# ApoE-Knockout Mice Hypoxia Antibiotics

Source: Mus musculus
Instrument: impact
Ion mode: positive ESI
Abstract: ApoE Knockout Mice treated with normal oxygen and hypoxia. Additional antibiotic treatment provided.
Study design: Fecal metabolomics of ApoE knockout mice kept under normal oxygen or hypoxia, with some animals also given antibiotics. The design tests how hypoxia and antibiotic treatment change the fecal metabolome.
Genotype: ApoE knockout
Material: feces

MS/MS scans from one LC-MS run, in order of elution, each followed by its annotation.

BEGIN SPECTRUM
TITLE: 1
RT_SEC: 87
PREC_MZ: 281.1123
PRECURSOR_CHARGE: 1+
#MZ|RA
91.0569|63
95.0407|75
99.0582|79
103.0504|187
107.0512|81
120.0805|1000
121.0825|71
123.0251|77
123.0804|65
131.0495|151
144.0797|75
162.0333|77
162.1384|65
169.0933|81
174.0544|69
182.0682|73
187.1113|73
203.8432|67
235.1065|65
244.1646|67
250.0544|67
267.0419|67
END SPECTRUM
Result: Likely formula C13H16N2O5 ([M+H]+, ion C13H17N2O5+). Class: Carboxylic acids and derivatives.
Candidates for C13H16N2O5 [M+H]+, with the chance of each: H-phe-asp-oh, NC(Cc1ccccc1)C(=O)NC(CC(=O)O)C(=O)O, p=0.34; Asp-Phe, NC(CC(=O)O)C(=O)NC(Cc1ccccc1)C(=O)O, p=0.22; none of these, p=0.44
Peaks: m/z 235.1065 C12H15N2O3+ (CH2O2 lost); m/z 174.0544 C10H8NO2+ (C3H9NO3 lost); m/z 144.0797 C10H10N+ (C3H7NO5 lost); m/z 131.0495 C9H7O+ (C4H10N2O4 lost); m/z 123.0804 C8H11O+ (C5H6N2O4 lost); m/z 120.0805 C8H10N+ (C5H7NO5 lost); m/z 103.0504 C3H7N2O2+ (C10H10O3 lost)

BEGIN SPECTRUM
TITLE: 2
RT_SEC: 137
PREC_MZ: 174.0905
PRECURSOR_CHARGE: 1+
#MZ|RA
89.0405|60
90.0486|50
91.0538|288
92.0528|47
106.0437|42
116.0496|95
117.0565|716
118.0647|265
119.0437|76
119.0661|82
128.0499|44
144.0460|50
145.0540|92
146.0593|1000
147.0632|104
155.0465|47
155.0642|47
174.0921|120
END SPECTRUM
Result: Likely formula C11H11NO ([M+H]+, ion C11H12NO+).
Candidates for C11H11NO [M+H]+, with the chance of each: 8-ethoxyquinoline, CCOc1cccc2cccnc12, p=0.18; none of these, p=0.82
Peaks: m/z 174.0921 precursor; m/z 146.0593 C9H8NO+ (C2H4 lost); m/z 128.0499 C9H6N+ (C2H6O lost); m/z 118.0647 C8H8N+ (C3H4O lost); m/z 117.0565 C8H7N+•; m/z 116.0496 C8H6N+ (C3H6O lost); m/z 91.0538 C7H7+ (C4H5NO lost)

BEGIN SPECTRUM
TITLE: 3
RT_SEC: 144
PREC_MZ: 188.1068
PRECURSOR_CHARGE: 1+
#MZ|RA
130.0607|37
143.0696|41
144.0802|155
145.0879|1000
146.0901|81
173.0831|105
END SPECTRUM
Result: Composition C12H14NO+; not identified further. May be an in-source fragment.
Peaks: m/z 173.0831 C11H11NO+•; m/z 145.0879 C10H11N+•; m/z 144.0802 C10H10N+ (C2H4O lost)

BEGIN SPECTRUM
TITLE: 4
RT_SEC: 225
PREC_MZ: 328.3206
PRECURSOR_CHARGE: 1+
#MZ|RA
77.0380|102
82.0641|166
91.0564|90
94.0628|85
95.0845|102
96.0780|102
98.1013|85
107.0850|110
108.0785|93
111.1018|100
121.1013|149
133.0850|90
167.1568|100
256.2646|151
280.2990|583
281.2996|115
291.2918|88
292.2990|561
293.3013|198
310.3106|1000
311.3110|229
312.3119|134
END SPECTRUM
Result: Composition C20H42NO2+; not identified further.
Candidates for C20H41NO2 [M+H]+, with the chance of each: N,N-Dimethylsphingosine, CCCCCCCCCCCCCC=CC(O)C(CO)N(C)C, p=0.20; none of these, p=0.80
Peaks: m/z 310.3106 C20H40NO+ (H2O lost); m/z 292.2990 C20H38N+ (2 H2O lost); m/z 280.2990 C19H38N+ (CH4O2 lost); m/z 121.1013 C9H13+; m/z 107.0850 C8H11+; m/z 95.0845 C7H11+; m/z 82.0641 C5H8N+; m/z 77.0380 C6H5+

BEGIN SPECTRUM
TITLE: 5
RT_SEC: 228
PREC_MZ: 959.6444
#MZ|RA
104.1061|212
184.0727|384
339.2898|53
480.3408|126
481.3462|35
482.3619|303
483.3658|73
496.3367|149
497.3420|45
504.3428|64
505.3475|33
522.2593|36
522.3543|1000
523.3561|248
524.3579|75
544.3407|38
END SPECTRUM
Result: No annotation.
